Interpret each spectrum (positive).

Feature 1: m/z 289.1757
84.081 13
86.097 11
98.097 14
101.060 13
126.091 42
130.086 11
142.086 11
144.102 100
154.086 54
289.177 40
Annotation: C13H25N2O5+; most likely C13H24N2O5 as [M+H]+. No structure assigned. Likely class: Carboxylic acids and derivatives. Eluted at 31 s.
Peak assignments: m/z 289.177 precursor; m/z 154.086 C8H12NO2+ (C5H13NO3 lost); m/z 144.102 C7H14NO2+ (C6H11NO3 lost); m/z 142.086 C7H12NO2+ (C6H13NO3 lost); m/z 130.086 C6H12NO2+ (C7H13NO3 lost); m/z 126.091 C7H12NO+ (C6H13NO4 lost); m/z 101.060 C5H9O2+ (C8H16N2O3 lost); m/z 98.097 C6H12N+ (C7H13NO5 lost); m/z 86.097 C5H12N+; m/z 84.081 C5H10N+

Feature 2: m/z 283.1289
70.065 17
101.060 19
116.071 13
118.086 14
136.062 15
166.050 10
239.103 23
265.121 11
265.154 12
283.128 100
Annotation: Best ion formula, uncertain: C13H19N2O5+. Eluted at 31 s.
Peak assignments: m/z 283.128 precursor; m/z 239.103 C11H15N2O4+ (C2H4O lost); m/z 166.050 C8H8NO3+ (C5H11NO2 lost); m/z 118.086 C5H12NO2+ (C8H7NO3 lost); m/z 116.071 C5H10NO2+ (C8H9NO3 lost); m/z 101.060 C5H9O2+ (C8H10N2O3 lost); m/z 70.065 C4H8N+

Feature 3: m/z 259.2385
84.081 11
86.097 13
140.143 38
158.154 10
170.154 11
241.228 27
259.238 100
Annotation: C14H31N2O2+; most likely C14H30N2O2 as [M+H]+. No structure assigned. Eluted at 134 s.
Peak assignments: m/z 259.238 precursor; m/z 241.228 C14H29N2O+ (H2O lost); m/z 170.154 C10H20NO+ (C4H11NO lost); m/z 158.154 C9H20NO+ (C5H11NO lost); m/z 140.143 C9H18N+ (C5H13NO2 lost); m/z 86.097 C5H12N+ (C9H19NO2 lost); m/z 84.081 C5H10N+ (C9H21NO2 lost)

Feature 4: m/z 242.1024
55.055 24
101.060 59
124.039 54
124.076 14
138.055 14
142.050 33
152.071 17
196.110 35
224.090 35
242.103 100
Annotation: The ion is C11H16NO5+. Eluted at 26 s.
Peak assignments: m/z 242.103 precursor; m/z 152.071 C8H10NO2+ (C3H6O3 lost); m/z 142.050 C6H8NO3+ (C5H8O2 lost); m/z 138.055 C7H8NO2+ (C4H8O3 lost); m/z 124.076 C7H10NO+ (C4H6O4 lost); m/z 124.039 C6H6NO2+ (C5H10O3 lost); m/z 101.060 C5H9O2+ (C6H7NO3 lost); m/z 55.055 C4H7+ (C7H9NO5 lost)

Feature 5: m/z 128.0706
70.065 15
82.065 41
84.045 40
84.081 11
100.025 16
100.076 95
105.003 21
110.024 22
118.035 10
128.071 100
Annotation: The ion is C6H10NO2+. Eluted at 30 s.
Peak assignments: m/z 128.071 precursor; m/z 100.076 C5H10NO+ (CO lost); m/z 84.081 C5H10N+ (CO2 lost); m/z 84.045 C4H6NO+ (C2H4O lost); m/z 82.065 C5H8N+ (CH2O2 lost); m/z 70.065 C4H8N+ (C2H2O2 lost)
Structure candidates, most likely first: Allysine, NC(CCCC=O)C(=O)O as [M+H-H2O]+ 11%; 4-amino-5-oxohexanoic acid, CC(=O)C(N)CCC(=O)O as [M+H-H2O]+ 4%; 8-oxa-3-azabicyclo[3.2.1]octan-2-one, O=C1NCC2CCC1O2 as [M+H]+ 4%; 5-oxo-leucine, CC(C=O)CC(N)C(=O)O as [M+H-H2O]+ 4%; other 77%

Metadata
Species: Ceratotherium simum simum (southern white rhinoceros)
Acquired on: Q Exactive
Method: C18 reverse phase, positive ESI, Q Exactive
Material: feces
Extract: methanol-water (1:1)
Health: healthy
Latitude and longitude as deposited: 32.88 N, 117.23 W
Sex: female
Setting: zoo
Title: SD Zoo - Rhino fecal samples 2019
Repository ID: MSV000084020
